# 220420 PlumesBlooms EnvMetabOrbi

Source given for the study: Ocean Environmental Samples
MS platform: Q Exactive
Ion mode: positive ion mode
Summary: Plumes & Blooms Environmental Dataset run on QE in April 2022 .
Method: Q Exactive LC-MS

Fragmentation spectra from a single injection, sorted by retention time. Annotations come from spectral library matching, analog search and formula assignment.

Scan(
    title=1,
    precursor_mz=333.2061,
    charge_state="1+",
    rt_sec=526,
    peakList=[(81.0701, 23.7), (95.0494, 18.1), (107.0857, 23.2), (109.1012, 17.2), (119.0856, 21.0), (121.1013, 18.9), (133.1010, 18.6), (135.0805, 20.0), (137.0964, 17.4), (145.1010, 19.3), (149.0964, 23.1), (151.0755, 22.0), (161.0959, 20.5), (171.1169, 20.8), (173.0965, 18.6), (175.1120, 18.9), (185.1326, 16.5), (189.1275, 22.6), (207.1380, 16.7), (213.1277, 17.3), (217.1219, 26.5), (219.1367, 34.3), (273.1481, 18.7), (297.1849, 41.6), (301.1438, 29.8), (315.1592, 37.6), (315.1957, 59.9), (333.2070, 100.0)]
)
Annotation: Ion formula C20H29O4+; adduct and structure open.
Annotated peaks: 333.2070 precursor | 315.1957 C20H27O3+ (loss of H2O) | 297.1849 C20H25O2+ (loss of 2 H2O) | 273.1481 C17H21O3+ (loss of C3H8O) | 217.1219 C14H17O2+ | 213.1277 C15H17O+ | 207.1380 C13H19O2+ | 189.1275 C13H17O+ | 185.1326 C14H17+ | 175.1120 C12H15O+ | 173.0965 C12H13O+ | 171.1169 C13H15+ | 161.0959 C11H13O+ | 151.0755 C9H11O2+ | 149.0964 C10H13O+ | 145.1010 C11H13+ | 137.0964 C9H13O+ | 135.0805 C9H11O+ | 133.1010 C10H13+ | 121.1013 C9H13+ | 119.0856 C9H11+ | 109.1012 C8H13+ | 107.0857 C8H11+ | 95.0494 C6H7O+ | 81.0701 C6H9+

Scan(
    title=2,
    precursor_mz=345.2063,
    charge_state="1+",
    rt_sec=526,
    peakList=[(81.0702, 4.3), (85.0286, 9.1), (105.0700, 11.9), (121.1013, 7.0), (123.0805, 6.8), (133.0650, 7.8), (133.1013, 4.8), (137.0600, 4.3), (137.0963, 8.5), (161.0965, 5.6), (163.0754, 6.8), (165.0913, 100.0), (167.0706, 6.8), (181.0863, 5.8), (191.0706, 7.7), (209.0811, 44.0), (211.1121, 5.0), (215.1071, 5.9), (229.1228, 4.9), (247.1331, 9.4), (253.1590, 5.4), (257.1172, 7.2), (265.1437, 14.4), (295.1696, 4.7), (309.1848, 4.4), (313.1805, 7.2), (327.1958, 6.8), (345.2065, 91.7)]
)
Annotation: Ion formula C21H29O4+; adduct and structure open.
Annotated peaks: 345.2065 precursor | 327.1958 C21H27O3+ (loss of H2O) | 313.1805 C20H25O3+ (loss of CH4O) | 309.1848 C21H25O2+ (loss of 2 H2O) | 295.1696 C20H23O2+ (loss of CH6O2) | 265.1437 C15H21O4+ (loss of C6H8) | 257.1172 C16H17O3+ (loss of C5H12O) | 253.1590 C18H21O+ (loss of C3H8O3) | 247.1331 C15H19O3+ (loss of C6H10O) | 229.1228 C15H17O2+ | 215.1071 C14H15O2+ | 211.1121 C15H15O+ | 209.0811 C11H13O4+ | 191.0706 C11H11O3+ | 181.0863 C10H13O3+ | 167.0706 C9H11O3+ | 165.0913 C10H13O2+ | 163.0754 C10H11O2+ | 161.0965 C11H13O+ | 137.0963 C9H13O+ | 137.0600 C8H9O2+ | 133.1013 C10H13+ | 133.0650 C9H9O+ | 123.0805 C8H11O+ | 121.1013 C9H13+ | 105.0700 C8H9+ | 85.0286 C4H5O2+ | 81.0702 C6H9+

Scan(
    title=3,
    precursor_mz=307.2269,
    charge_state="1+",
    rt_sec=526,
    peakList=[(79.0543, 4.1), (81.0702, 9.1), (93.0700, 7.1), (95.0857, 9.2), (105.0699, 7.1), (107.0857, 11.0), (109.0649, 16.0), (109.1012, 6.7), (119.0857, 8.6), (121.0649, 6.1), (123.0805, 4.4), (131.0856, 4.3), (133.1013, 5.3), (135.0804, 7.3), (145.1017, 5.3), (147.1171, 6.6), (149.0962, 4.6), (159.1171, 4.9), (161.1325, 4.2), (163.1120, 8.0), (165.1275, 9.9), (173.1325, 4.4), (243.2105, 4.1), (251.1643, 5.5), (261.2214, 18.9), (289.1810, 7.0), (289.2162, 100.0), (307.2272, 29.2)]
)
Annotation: Ion formula C19H31O3+; adduct and structure open.
Annotated peaks: 307.2272 precursor | 289.2162 C19H29O2+ (loss of H2O) | 261.2214 C18H29O+ (loss of CH2O2) | 251.1643 C15H23O3+ (loss of C4H8) | 243.2105 C18H27+ (loss of CH2O2 + H2O) | 173.1325 C13H17+ | 165.1275 C11H17O+ | 163.1120 C11H15O+ | 161.1325 C12H17+ | 159.1171 C12H15+ | 149.0962 C10H13O+ | 147.1171 C11H15+ | 145.1017 C11H13+ | 135.0804 C9H11O+ | 133.1013 C10H13+ | 131.0856 C10H11+ | 123.0805 C8H11O+ | 121.0649 C8H9O+ | 119.0857 C9H11+ | 109.1012 C8H13+ | 109.0649 C7H9O+ | 107.0857 C8H11+ | 105.0699 C8H9+ | 95.0857 C7H11+ | 93.0700 C7H9+ | 81.0702 C6H9+ | 79.0543 C6H7+

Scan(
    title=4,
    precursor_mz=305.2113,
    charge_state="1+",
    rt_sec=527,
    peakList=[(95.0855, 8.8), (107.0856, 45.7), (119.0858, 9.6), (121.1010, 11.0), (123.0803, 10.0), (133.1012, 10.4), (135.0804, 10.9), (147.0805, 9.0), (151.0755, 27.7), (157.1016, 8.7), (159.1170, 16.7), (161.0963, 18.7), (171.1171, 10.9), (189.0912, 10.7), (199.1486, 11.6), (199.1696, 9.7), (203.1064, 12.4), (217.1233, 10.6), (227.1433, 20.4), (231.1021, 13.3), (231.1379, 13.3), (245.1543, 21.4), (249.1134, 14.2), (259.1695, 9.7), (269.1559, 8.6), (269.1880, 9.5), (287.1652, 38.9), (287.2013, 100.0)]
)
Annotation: Ion formula C19H29O3+; adduct and structure open.
Annotated peaks: 287.2013 C19H27O2+ (loss of H2O) | 259.1695 C17H23O2+ (loss of C2H6O) | 245.1543 C16H21O2+ (loss of C3H8O) | 231.1379 C15H19O2+ (loss of C4H10O) | 227.1433 C16H19O+ (loss of C3H10O2) | 217.1233 C14H17O2+ (loss of C5H12O) | 203.1064 C13H15O2+ | 199.1696 C12H23O2+ | 199.1486 C15H19+ | 189.0912 C12H13O2+ | 171.1171 C13H15+ | 161.0963 C11H13O+ | 159.1170 C12H15+ | 157.1016 C12H13+ | 151.0755 C9H11O2+ | 147.0805 C10H11O+ | 135.0804 C9H11O+ | 133.1012 C10H13+ | 123.0803 C8H11O+ | 121.1010 C9H13+ | 119.0858 C9H11+ | 107.0856 C8H11+ | 95.0855 C7H11+

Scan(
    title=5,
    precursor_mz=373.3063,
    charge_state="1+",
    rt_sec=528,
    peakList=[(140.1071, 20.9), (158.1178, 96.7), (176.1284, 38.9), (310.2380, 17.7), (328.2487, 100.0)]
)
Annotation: Best ion formula, uncertain: C20H41N2O4+.
Annotated peaks: 328.2487 C18H34NO4+ (loss of C2H7N) | 310.2380 C18H32NO3+ (loss of C2H9NO) | 176.1284 C8H18NO3+ | 158.1178 C8H16NO2+ | 140.1071 C8H14NO+

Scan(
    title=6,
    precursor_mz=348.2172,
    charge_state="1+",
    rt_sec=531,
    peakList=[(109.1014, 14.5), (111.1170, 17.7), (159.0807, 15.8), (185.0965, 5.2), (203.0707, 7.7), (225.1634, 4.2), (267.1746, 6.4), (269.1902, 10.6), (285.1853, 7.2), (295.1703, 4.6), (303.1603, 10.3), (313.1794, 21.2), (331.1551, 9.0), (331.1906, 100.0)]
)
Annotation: C20H30NO4+; most likely C20H26O4 as [M+NH4]+. No structure assigned.
Annotated peaks: 331.1906 C20H27O4+ (loss of NH3) | 313.1794 C20H25O3+ (loss of H2O + NH3) | 303.1603 C18H23O4+ (loss of C2H7N) | 295.1703 C20H23O2+ (loss of 2 H2O + NH3) | 285.1853 C19H25O2+ (loss of CH5NO2) | 269.1902 C19H25O+ (loss of CH5NO3) | 267.1746 C19H23O+ (loss of CH7NO3) | 225.1634 C17H21+ | 203.0707 C12H11O3+ | 185.0965 C13H13O+ | 159.0807 C11H11O+ | 111.1170 C8H15+ | 109.1014 C8H13+

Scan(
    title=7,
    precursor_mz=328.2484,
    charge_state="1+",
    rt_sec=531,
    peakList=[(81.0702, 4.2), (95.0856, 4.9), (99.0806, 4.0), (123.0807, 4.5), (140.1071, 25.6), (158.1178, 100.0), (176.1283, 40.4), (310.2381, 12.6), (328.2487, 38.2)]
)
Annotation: [M+H]+ of C18H33NO4; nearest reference CC(C)CC1NC(=O)CCCCCCCC(C)OC(=O)CC1O, or a close isomer. May be an in-source fragment of 5.
Annotated peaks: 328.2487 precursor | 310.2381 C18H32NO3+ (loss of H2O) | 176.1283 C8H18NO3+ | 158.1178 C8H16NO2+ | 140.1071 C8H14NO+ | 123.0807 C8H11O+

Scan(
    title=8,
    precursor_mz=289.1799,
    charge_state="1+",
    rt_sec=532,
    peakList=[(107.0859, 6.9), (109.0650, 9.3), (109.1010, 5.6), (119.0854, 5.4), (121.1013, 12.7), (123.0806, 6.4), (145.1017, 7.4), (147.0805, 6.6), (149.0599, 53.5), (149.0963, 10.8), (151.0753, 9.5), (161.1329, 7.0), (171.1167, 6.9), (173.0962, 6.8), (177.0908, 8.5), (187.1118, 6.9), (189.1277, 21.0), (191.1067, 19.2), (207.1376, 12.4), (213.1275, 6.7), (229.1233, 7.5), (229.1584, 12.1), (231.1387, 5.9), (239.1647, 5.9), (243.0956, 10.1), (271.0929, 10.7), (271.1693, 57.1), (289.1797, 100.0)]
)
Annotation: Ion formula C18H25O3+; adduct and structure open.
Annotated peaks: 289.1797 precursor | 271.1693 C18H23O2+ (loss of H2O) | 239.1647 C14H23O3+ (loss of C4H2) | 231.1387 C15H19O2+ (loss of C3H6O) | 229.1584 C16H21O+ (loss of C2H4O2) | 229.1233 C15H17O2+ (loss of C3H8O) | 213.1275 C15H17O+ (loss of C3H8O2) | 207.1376 C13H19O2+ (loss of C5H6O) | 191.1067 C12H15O2+ (loss of C6H10O) | 189.1277 C13H17O+ | 187.1118 C13H15O+ | 177.0908 C11H13O2+ | 173.0962 C12H13O+ | 171.1167 C13H15+ | 161.1329 C12H17+ | 151.0753 C9H11O2+ | 149.0963 C10H13O+ | 149.0599 C9H9O2+ | 147.0805 C10H11O+ | 145.1017 C11H13+ | 123.0806 C8H11O+ | 121.1013 C9H13+ | 119.0854 C9H11+ | 109.1010 C8H13+ | 109.0650 C7H9O+ | 107.0859 C8H11+

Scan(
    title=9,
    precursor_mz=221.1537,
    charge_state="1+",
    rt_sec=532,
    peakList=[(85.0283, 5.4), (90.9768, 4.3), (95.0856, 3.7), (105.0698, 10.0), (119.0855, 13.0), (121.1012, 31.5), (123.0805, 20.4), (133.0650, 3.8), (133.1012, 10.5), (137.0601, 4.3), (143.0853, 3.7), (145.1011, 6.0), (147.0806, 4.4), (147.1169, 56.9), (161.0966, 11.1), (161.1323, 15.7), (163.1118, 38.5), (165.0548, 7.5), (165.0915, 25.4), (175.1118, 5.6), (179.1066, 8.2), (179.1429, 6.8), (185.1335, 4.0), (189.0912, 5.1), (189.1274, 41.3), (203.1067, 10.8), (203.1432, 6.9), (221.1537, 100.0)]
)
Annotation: Ion formula C14H21O2+; adduct and structure open.
Annotated peaks: 221.1537 precursor | 203.1432 C14H19O+ (loss of H2O) | 189.1274 C13H17O+ (loss of CH4O) | 185.1335 C14H17+ (loss of 2 H2O) | 179.1429 C12H19O+ (loss of C2H2O) | 179.1066 C11H15O2+ (loss of C3H6) | 175.1118 C12H15O+ (loss of C2H6O) | 165.0915 C10H13O2+ (loss of C4H8) | 163.1118 C11H15O+ (loss of C3H6O) | 161.1323 C12H17+ (loss of C2H4O2) | 161.0966 C11H13O+ (loss of C3H8O) | 147.1169 C11H15+ (loss of C3H6O2) | 147.0806 C10H11O+ (loss of C4H10O) | 145.1011 C11H13+ (loss of C3H8O2) | 143.0853 C11H11+ (loss of C3H10O2) | 137.0601 C8H9O2+ (loss of C6H12) | 133.1012 C10H13+ (loss of C4H8O2) | 133.0650 C9H9O+ (loss of C5H12O) | 123.0805 C8H11O+ (loss of C6H10O) | 121.1012 C9H13+ | 119.0855 C9H11+ | 105.0698 C8H9+ | 95.0856 C7H11+ | 85.0283 C4H5O2+

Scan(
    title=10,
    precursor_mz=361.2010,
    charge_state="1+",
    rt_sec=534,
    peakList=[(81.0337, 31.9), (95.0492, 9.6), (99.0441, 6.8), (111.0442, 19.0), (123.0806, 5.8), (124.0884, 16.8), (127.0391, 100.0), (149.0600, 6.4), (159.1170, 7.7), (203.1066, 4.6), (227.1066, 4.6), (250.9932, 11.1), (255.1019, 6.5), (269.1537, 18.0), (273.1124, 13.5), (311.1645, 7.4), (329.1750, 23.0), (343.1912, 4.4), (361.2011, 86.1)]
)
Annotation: Ion formula C21H29O5+; adduct and structure open.
Annotated peaks: 361.2011 precursor | 343.1912 C21H27O4+ (loss of H2O) | 329.1750 C20H25O4+ (loss of CH4O) | 311.1645 C20H23O3+ (loss of CH6O2) | 273.1124 C16H17O4+ (loss of C5H12O) | 269.1537 C18H21O2+ (loss of C3H8O3) | 227.1066 C15H15O2+ | 203.1066 C13H15O2+ | 159.1170 C12H15+ | 149.0600 C9H9O2+ | 127.0391 C6H7O3+ | 123.0806 C8H11O+ | 111.0442 C6H7O2+ | 99.0441 C5H7O2+ | 95.0492 C6H7O+ | 81.0337 C5H5O+

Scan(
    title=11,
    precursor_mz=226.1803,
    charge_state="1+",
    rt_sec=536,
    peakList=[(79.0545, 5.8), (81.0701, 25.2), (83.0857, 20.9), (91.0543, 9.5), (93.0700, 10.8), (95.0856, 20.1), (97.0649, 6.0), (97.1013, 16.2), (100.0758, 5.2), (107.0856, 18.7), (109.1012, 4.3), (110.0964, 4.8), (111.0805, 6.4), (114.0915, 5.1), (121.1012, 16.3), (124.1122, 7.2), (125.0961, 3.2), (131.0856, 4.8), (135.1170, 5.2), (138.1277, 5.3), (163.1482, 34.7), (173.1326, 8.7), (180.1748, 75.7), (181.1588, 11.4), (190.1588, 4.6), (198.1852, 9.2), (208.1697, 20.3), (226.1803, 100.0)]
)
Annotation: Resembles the [M+H-H2O]+ spectrum of Brassylic acid (O=C(O)CCCCCCCCCCCC(=O)O, m/z 227.1642); the precursor differs by +HN -O. That gives C13H24NO2+. Suggests O replaced by NH (such as acid to amide). The link is tentative.
Annotated peaks: 226.1803 precursor | 208.1697 C13H22NO+ (loss of H2O) | 190.1588 C13H20N+ (loss of 2 H2O) | 181.1588 C12H21O+ (loss of CH3NO) | 180.1748 C12H22N+ (loss of CH2O2) | 173.1326 C13H17+ (loss of 2 H2O + NH3) | 163.1482 C12H19+ (loss of CH5NO2) | 138.1277 C9H16N+ (loss of C4H8O2) | 135.1170 C10H15+ (loss of C3H9NO2) | 131.0856 C10H11+ (loss of C3H13NO2) | 125.0961 C8H13O+ | 124.1122 C8H14N+ | 121.1012 C9H13+ | 114.0915 C6H12NO+ | 111.0805 C7H11O+ | 110.0964 C7H12N+ | 109.1012 C8H13+ | 107.0856 C8H11+ | 100.0758 C5H10NO+ | 97.1013 C7H13+ | 97.0649 C6H9O+ | 95.0856 C7H11+ | 93.0700 C7H9+ | 91.0543 C7H7+ | 83.0857 C6H11+ | 81.0701 C6H9+ | 79.0545 C6H7+

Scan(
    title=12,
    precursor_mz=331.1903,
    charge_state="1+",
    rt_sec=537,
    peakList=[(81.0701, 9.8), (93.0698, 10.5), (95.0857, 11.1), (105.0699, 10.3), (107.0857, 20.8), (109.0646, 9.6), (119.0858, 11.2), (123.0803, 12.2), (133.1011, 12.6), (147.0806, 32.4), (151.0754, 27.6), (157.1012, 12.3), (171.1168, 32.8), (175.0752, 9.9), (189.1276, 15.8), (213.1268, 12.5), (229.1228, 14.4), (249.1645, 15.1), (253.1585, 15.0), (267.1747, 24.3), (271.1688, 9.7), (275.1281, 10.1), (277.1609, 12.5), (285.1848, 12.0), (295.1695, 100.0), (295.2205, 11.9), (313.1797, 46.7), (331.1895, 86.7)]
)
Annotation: Ion formula C20H27O4+; adduct and structure open.
Annotated peaks: 331.1895 precursor | 313.1797 C20H25O3+ (loss of H2O) | 295.1695 C20H23O2+ (loss of 2 H2O) | 285.1848 C19H25O2+ (loss of CH2O2) | 275.1281 C16H19O4+ (loss of C4H8) | 271.1688 C18H23O2+ (loss of C2H4O2) | 267.1747 C19H23O+ (loss of CH2O2 + H2O) | 253.1585 C18H21O+ (loss of C2H6O3) | 249.1645 C19H21+ (loss of CH6O4) | 229.1228 C15H17O2+ | 213.1268 C15H17O+ | 189.1276 C13H17O+ | 175.0752 C11H11O2+ | 171.1168 C13H15+ | 157.1012 C12H13+ | 151.0754 C9H11O2+ | 147.0806 C10H11O+ | 133.1011 C10H13+ | 123.0803 C8H11O+ | 119.0858 C9H11+ | 109.0646 C7H9O+ | 107.0857 C8H11+ | 105.0699 C8H9+ | 95.0857 C7H11+ | 93.0698 C7H9+ | 81.0701 C6H9+
